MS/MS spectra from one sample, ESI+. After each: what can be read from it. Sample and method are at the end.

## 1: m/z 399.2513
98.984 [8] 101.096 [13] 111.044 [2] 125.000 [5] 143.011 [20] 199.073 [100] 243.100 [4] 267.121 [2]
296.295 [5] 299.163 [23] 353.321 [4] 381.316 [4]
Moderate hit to Tri(butoxyethyl)phosphate, CCCCOCCOP(=O)(OCCOCCCC)OCCOCCCC; C18H39O7P as [M+H]+. The formula is firmer than the structure. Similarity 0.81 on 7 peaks. Eluted at 24.5 min.
Fragment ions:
m/z 98.984 H4O4P+
m/z 101.096 C6H13O+
m/z 125.000 C2H6O4P+
m/z 143.011 C2H8O5P+
m/z 199.073 C6H16O5P+
m/z 243.100 C8H20O6P+
m/z 299.163 C12H28O6P+

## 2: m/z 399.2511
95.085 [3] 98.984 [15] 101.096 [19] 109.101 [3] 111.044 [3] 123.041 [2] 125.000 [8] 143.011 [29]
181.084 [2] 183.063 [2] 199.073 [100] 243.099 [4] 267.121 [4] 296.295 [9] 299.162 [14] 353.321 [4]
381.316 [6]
[M+H]+ of C18H39O7P. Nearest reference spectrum Tri(butoxyethyl)phosphate, CCCCOCCOP(=O)(OCCOCCCC)OCCOCCCC; the fit is partial, so an isomer is as likely. Class: Organic phosphoric acids and derivatives. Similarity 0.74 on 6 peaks. Eluted at 25.6 min.
Fragment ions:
m/z 125.000 C2H6O4P+
m/z 143.011 C2H8O5P+
m/z 199.073 C6H16O5P+
m/z 243.099 C8H20O6P+
m/z 299.162 C12H28O6P+

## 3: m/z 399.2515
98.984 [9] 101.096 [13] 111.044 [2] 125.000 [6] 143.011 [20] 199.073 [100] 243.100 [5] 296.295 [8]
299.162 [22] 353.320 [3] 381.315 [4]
Formula C18H39O7P, ion [M+H]+. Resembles Tri(butoxyethyl)phosphate (C(CC)COCCOP(=O)(OCCOCCCC)OCCOCCCC) but not peak for peak; possibly an isomer. Compound class: Organic phosphoric acids and derivatives. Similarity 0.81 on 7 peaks. Eluted at 26.5 min.
Fragment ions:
m/z 98.984 H4O4P+
m/z 101.096 C6H13O+
m/z 125.000 C2H6O4P+
m/z 143.011 C2H8O5P+
m/z 199.073 C6H16O5P+
m/z 243.100 C8H20O6P+
m/z 299.162 C12H28O6P+

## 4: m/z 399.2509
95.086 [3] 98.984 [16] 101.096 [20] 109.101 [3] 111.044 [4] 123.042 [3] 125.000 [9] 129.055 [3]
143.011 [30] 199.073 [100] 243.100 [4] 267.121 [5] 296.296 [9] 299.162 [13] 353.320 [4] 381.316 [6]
Tentative: Tri(butoxyethyl)phosphate (C18H39O7P, [M+H]+), CCCCOCCOP(=O)(OCCOCCCC)OCCOCCCC, or a close isomer. Belongs to Organic phosphoric acids and derivatives. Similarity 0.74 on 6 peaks. Eluted at 25.1 min.
Fragment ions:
m/z 125.000 C2H6O4P+
m/z 143.011 C2H8O5P+
m/z 199.073 C6H16O5P+
m/z 243.100 C8H20O6P+
m/z 299.162 C12H28O6P+

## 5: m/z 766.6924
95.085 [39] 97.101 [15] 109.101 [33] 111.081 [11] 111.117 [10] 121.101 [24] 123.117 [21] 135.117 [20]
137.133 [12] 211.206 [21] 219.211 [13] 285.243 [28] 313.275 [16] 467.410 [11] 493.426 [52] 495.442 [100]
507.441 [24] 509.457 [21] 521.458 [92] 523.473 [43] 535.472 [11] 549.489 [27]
Lipid: TG 44:1 (C47H88O6, [M+NH4]+). Eluted at 26.7 min.
Fragment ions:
m/z 95.085 C7H11+
m/z 97.101 C7H13+
m/z 109.101 C8H13+
m/z 111.081 C7H11O+
m/z 111.117 C8H15+
m/z 121.101 C9H13+
m/z 123.117 C9H15+
m/z 135.117 C10H15+
m/z 137.133 C10H17+
m/z 211.206 C14H27O+
m/z 219.211 C16H27+
m/z 285.243 C17H33O3+
m/z 313.275 C19H37O3+
m/z 467.410 C29H55O4+
m/z 493.426 C31H57O4+
m/z 495.442 C31H59O4+
m/z 507.441 C32H59O4+
m/z 509.457 C32H61O4+
m/z 521.458 C33H61O4+
m/z 523.473 C33H63O4+
m/z 535.472 C34H63O4+
m/z 549.489 C35H65O4+

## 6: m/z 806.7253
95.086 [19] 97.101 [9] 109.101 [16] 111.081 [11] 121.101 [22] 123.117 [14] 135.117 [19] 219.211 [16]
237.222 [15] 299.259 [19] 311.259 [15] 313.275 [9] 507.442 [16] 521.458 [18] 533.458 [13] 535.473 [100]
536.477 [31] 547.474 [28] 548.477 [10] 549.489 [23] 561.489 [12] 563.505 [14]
triacylglycerol; TG 47:2; C50H92O6; [M+NH4]+. Eluted at 27.0 min.
Fragment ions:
m/z 95.086 C7H11+
m/z 97.101 C7H13+
m/z 109.101 C8H13+
m/z 111.081 C7H11O+
m/z 121.101 C9H13+
m/z 123.117 C9H15+
m/z 135.117 C10H15+
m/z 219.211 C16H27+
m/z 237.222 C16H29O+
m/z 299.259 C18H35O3+
m/z 311.259 C19H35O3+
m/z 313.275 C19H37O3+
m/z 507.442 C32H59O4+
m/z 521.458 C33H61O4+
m/z 533.458 C34H61O4+
m/z 535.473 C34H63O4+
m/z 547.474 C35H63O4+
m/z 549.489 C35H65O4+
m/z 561.489 C36H65O4+
m/z 563.505 C36H67O4+

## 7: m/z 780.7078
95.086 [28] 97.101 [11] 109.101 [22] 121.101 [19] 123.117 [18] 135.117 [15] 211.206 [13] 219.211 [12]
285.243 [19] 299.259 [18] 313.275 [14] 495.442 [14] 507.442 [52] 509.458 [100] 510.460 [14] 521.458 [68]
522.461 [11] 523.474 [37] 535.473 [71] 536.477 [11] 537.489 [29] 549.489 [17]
Level 3: TG 45:1 | C48H90O6 | [M+NH4]+. Eluted at 27.0 min.
Fragment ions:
m/z 95.086 C7H11+
m/z 97.101 C7H13+
m/z 109.101 C8H13+
m/z 121.101 C9H13+
m/z 123.117 C9H15+
m/z 135.117 C10H15+
m/z 211.206 C14H27O+
m/z 219.211 C16H27+
m/z 285.243 C17H33O3+
m/z 299.259 C18H35O3+
m/z 313.275 C19H37O3+
m/z 495.442 C31H59O4+
m/z 507.442 C32H59O4+
m/z 509.458 C32H61O4+
m/z 521.458 C33H61O4+
m/z 523.474 C33H63O4+
m/z 535.473 C34H63O4+
m/z 537.489 C34H65O4+
m/z 549.489 C35H65O4+

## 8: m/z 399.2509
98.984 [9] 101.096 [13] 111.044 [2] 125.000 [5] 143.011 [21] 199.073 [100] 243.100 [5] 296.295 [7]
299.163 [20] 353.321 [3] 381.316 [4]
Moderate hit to Tri(butoxyethyl)phosphate, CCCCOCCOP(=O)(OCCOCCCC)OCCOCCCC; C18H39O7P as [M+H]+. The formula is firmer than the structure. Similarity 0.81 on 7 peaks. Eluted at 26.3 min.
Fragment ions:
m/z 98.984 H4O4P+
m/z 101.096 C6H13O+
m/z 125.000 C2H6O4P+
m/z 143.011 C2H8O5P+
m/z 199.073 C6H16O5P+
m/z 243.100 C8H20O6P+
m/z 299.163 C12H28O6P+

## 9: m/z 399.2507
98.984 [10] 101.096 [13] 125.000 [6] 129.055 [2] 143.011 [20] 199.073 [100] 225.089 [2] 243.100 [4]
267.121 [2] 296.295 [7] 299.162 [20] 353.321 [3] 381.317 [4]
C18H39O7P, [M+H]+: Tri(butoxyethyl)phosphate or an isomer (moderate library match). C(C)CCOCCOP(=O)(OCCOCCCC)OCCOCCCC. Belongs to Organic acids and derivatives > Organic phosphoric acids and derivatives. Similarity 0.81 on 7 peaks. Eluted at 26.1 min.
Fragment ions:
m/z 98.984 H4O4P+
m/z 101.096 C6H13O+
m/z 125.000 C2H6O4P+
m/z 143.011 C2H8O5P+
m/z 199.073 C6H16O5P+
m/z 225.089 C8H18O5P+
m/z 243.100 C8H20O6P+
m/z 299.162 C12H28O6P+

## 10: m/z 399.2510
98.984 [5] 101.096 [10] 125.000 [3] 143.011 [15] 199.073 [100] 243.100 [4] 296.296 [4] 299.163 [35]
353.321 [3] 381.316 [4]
Level 2: Tri(butoxyethyl)phosphate | C18H39O7P | [M+H]+ | CCCCOCCOP(=O)(OCCOCCCC)OCCOCCCC. (Organic acids and derivatives > Organic phosphoric acids and derivatives). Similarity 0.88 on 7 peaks. Eluted at 26.0 min.
Fragment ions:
m/z 98.984 H4O4P+
m/z 101.096 C6H13O+
m/z 125.000 C2H6O4P+
m/z 143.011 C2H8O5P+
m/z 199.073 C6H16O5P+
m/z 243.100 C8H20O6P+
m/z 299.163 C12H28O6P+

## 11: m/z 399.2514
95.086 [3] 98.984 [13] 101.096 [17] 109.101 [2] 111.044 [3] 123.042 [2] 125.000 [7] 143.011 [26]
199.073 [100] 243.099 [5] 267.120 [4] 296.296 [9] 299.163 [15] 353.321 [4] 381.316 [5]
Level 3: C18H39O7P | [M+H]+ | Tri(butoxyethyl)phosphate or isomer | CCCCOCCOP(=O)(OCCOCCCC)OCCOCCCC. (Organic acids and derivatives > Organic phosphoric acids and derivatives). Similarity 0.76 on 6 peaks. Eluted at 24.9 min.
Fragment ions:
m/z 125.000 C2H6O4P+
m/z 143.011 C2H8O5P+
m/z 199.073 C6H16O5P+
m/z 243.099 C8H20O6P+
m/z 299.163 C12H28O6P+

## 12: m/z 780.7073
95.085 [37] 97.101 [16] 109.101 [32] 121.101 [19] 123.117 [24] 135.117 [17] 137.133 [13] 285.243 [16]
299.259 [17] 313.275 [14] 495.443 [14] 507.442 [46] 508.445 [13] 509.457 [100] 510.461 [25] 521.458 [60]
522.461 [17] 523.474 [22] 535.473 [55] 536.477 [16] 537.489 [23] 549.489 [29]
[M+NH4]+ of TG 45:1, C48H90O6 (rule-based lipid annotation). Eluted at 26.9 min.
Fragment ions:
m/z 95.085 C7H11+
m/z 97.101 C7H13+
m/z 109.101 C8H13+
m/z 121.101 C9H13+
m/z 123.117 C9H15+
m/z 135.117 C10H15+
m/z 137.133 C10H17+
m/z 285.243 C17H33O3+
m/z 299.259 C18H35O3+
m/z 313.275 C19H37O3+
m/z 495.443 C31H59O4+
m/z 507.442 C32H59O4+
m/z 509.457 C32H61O4+
m/z 521.458 C33H61O4+
m/z 523.474 C33H63O4+
m/z 535.473 C34H63O4+
m/z 537.489 C34H65O4+
m/z 549.489 C35H65O4+

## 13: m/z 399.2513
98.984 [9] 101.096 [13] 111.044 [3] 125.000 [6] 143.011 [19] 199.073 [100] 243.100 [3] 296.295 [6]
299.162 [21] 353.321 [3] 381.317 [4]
[M+H]+ of C18H39O7P. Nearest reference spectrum Tri(butoxyethyl)phosphate, CCCCOCCOP(=O)(OCCOCCCC)OCCOCCCC; the fit is partial, so an isomer is as likely. Belongs to Organic phosphoric acids and derivatives. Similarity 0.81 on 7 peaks. Eluted at 25.3 min.
Fragment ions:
m/z 98.984 H4O4P+
m/z 101.096 C6H13O+
m/z 125.000 C2H6O4P+
m/z 143.011 C2H8O5P+
m/z 199.073 C6H16O5P+
m/z 243.100 C8H20O6P+
m/z 299.162 C12H28O6P+

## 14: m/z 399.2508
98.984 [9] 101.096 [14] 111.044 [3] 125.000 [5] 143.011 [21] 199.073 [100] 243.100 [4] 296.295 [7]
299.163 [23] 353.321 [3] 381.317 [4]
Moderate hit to Tri(butoxyethyl)phosphate, CCCCOCCOP(=O)(OCCOCCCC)OCCOCCCC; C18H39O7P as [M+H]+. The formula is firmer than the structure. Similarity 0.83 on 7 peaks. Eluted at 26.8 min.
Fragment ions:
m/z 98.984 H4O4P+
m/z 101.096 C6H13O+
m/z 125.000 C2H6O4P+
m/z 143.011 C2H8O5P+
m/z 199.073 C6H16O5P+
m/z 243.100 C8H20O6P+
m/z 299.163 C12H28O6P+

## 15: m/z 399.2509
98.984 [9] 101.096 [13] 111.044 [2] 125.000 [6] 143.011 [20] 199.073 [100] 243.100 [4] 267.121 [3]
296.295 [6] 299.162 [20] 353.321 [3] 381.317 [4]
Tentative: Tri(butoxyethyl)phosphate (C18H39O7P, [M+H]+), CCCCOCCOP(=O)(OCCOCCCC)OCCOCCCC, or a close isomer. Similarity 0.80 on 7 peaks. Eluted at 24.3 min.
Fragment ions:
m/z 98.984 H4O4P+
m/z 101.096 C6H13O+
m/z 125.000 C2H6O4P+
m/z 143.011 C2H8O5P+
m/z 199.073 C6H16O5P+
m/z 243.100 C8H20O6P+
m/z 299.162 C12H28O6P+

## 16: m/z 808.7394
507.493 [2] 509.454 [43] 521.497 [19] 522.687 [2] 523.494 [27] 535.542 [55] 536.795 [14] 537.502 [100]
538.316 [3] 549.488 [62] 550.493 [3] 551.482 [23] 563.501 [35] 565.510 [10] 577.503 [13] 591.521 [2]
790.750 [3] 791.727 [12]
Lipid: TG 47:1 (C50H94O6, [M+NH4]+). Eluted at 27.3 min.
Fragment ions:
m/z 549.488 C35H65O4+

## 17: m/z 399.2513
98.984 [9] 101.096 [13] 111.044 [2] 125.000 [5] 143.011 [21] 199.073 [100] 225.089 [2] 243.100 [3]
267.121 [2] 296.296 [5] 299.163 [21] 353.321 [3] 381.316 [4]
Level 3: C18H39O7P | [M+H]+ | Tri(butoxyethyl)phosphate or isomer | CCCCOCCOP(=O)(OCCOCCCC)OCCOCCCC. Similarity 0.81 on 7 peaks. Eluted at 24.7 min.
Fragment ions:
m/z 98.984 H4O4P+
m/z 101.096 C6H13O+
m/z 125.000 C2H6O4P+
m/z 143.011 C2H8O5P+
m/z 199.073 C6H16O5P+
m/z 225.089 C8H18O5P+
m/z 243.100 C8H20O6P+
m/z 299.163 C12H28O6P+

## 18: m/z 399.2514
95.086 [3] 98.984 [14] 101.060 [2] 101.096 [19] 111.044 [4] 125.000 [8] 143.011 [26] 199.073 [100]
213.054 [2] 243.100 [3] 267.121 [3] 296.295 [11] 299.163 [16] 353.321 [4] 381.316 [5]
Level 3: C18H39O7P | [M+H]+ | Tri(butoxyethyl)phosphate or isomer | CCCCOCCOP(=O)(OCCOCCCC)OCCOCCCC. Class: Organic acids and derivatives / Organic phosphoric acids and derivatives. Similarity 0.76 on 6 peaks. Eluted at 27.3 min.
Fragment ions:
m/z 125.000 C2H6O4P+
m/z 143.011 C2H8O5P+
m/z 199.073 C6H16O5P+
m/z 243.100 C8H20O6P+
m/z 299.163 C12H28O6P+

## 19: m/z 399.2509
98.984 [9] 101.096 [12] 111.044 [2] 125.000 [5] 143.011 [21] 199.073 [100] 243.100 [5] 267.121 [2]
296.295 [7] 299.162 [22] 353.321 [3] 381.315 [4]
C18H39O7P, [M+H]+: Tri(butoxyethyl)phosphate or an isomer (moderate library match). C(COCCCC)OP(=O)(OCCOCCCC)OCCOCCCC. Compound class: Organic acids and derivatives / Organic phosphoric acids and derivatives. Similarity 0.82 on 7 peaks. Eluted at 25.7 min.
Fragment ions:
m/z 98.984 H4O4P+
m/z 101.096 C6H13O+
m/z 125.000 C2H6O4P+
m/z 143.011 C2H8O5P+
m/z 199.073 C6H16O5P+
m/z 243.100 C8H20O6P+
m/z 299.162 C12H28O6P+

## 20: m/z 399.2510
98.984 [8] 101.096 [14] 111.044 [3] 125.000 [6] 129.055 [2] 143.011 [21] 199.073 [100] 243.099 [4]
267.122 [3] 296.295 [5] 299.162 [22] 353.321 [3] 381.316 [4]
Tentative: Tri(butoxyethyl)phosphate (C18H39O7P, [M+H]+), CCCCOCCOP(=O)(OCCOCCCC)OCCOCCCC, or a close isomer. Compound class: Organic phosphoric acids and derivatives. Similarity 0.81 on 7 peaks. Eluted at 24.1 min.
Fragment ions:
m/z 98.984 H4O4P+
m/z 101.096 C6H13O+
m/z 125.000 C2H6O4P+
m/z 143.011 C2H8O5P+
m/z 199.073 C6H16O5P+
m/z 243.099 C8H20O6P+
m/z 299.162 C12H28O6P+

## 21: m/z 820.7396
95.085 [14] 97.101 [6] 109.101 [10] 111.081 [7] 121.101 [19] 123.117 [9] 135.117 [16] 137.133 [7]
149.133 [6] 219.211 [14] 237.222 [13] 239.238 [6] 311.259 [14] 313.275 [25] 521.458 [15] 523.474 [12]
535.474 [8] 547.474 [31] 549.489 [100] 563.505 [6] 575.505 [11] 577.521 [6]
[M+NH4]+ of TG 48:2, C51H94O6 (rule-based lipid annotation). Eluted at 27.4 min.
Fragment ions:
m/z 95.085 C7H11+
m/z 97.101 C7H13+
m/z 109.101 C8H13+
m/z 111.081 C7H11O+
m/z 121.101 C9H13+
m/z 123.117 C9H15+
m/z 135.117 C10H15+
m/z 137.133 C10H17+
m/z 149.133 C11H17+
m/z 219.211 C16H27+
m/z 237.222 C16H29O+
m/z 239.238 C16H31O+
m/z 311.259 C19H35O3+
m/z 313.275 C19H37O3+
m/z 521.458 C33H61O4+
m/z 523.474 C33H63O4+
m/z 535.474 C34H63O4+
m/z 547.474 C35H63O4+
m/z 549.489 C35H65O4+
m/z 563.505 C36H67O4+
m/z 575.505 C37H67O4+
m/z 577.521 C37H69O4+

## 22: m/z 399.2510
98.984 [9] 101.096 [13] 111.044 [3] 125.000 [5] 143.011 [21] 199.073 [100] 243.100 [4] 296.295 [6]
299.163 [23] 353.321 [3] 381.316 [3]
Tentative: Tri(butoxyethyl)phosphate (C18H39O7P, [M+H]+), CCCCOCCOP(=O)(OCCOCCCC)OCCOCCCC, or a close isomer. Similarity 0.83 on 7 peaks. Eluted at 26.7 min.
Fragment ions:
m/z 98.984 H4O4P+
m/z 101.096 C6H13O+
m/z 125.000 C2H6O4P+
m/z 143.011 C2H8O5P+
m/z 199.073 C6H16O5P+
m/z 243.100 C8H20O6P+
m/z 299.163 C12H28O6P+

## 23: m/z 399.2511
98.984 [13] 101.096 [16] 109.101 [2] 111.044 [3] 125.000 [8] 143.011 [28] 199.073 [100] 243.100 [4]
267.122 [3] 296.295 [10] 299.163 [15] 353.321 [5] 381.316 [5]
Tentative: Tri(butoxyethyl)phosphate (C18H39O7P, [M+H]+), CCCCOCCOP(=O)(OCCOCCCC)OCCOCCCC, or a close isomer. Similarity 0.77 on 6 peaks. Eluted at 27.4 min.
Fragment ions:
m/z 125.000 C2H6O4P+
m/z 143.011 C2H8O5P+
m/z 199.073 C6H16O5P+
m/z 243.100 C8H20O6P+
m/z 299.163 C12H28O6P+

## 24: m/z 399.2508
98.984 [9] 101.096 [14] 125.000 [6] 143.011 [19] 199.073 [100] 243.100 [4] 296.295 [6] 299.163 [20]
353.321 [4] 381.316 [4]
C18H39O7P, [M+H]+: Tri(butoxyethyl)phosphate or an isomer (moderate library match). C(CCC)OCCOP(=O)(OCCOCCCC)OCCOCCCC. (Organic phosphoric acids and derivatives). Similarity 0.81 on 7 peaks. Eluted at 27.0 min.
Fragment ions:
m/z 98.984 H4O4P+
m/z 101.096 C6H13O+
m/z 125.000 C2H6O4P+
m/z 143.011 C2H8O5P+
m/z 199.073 C6H16O5P+
m/z 243.100 C8H20O6P+
m/z 299.163 C12H28O6P+

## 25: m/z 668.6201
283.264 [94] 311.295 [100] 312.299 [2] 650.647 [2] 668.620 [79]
Best ion formula, uncertain: C41H82NO5+. Eluted at 24.3 min.
Fragment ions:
m/z 283.264 C18H35O2+
m/z 311.295 C20H39O2+
m/z 668.620 C41H82NO5+ precursor

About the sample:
Instrument: LTQ Velos ETD
Run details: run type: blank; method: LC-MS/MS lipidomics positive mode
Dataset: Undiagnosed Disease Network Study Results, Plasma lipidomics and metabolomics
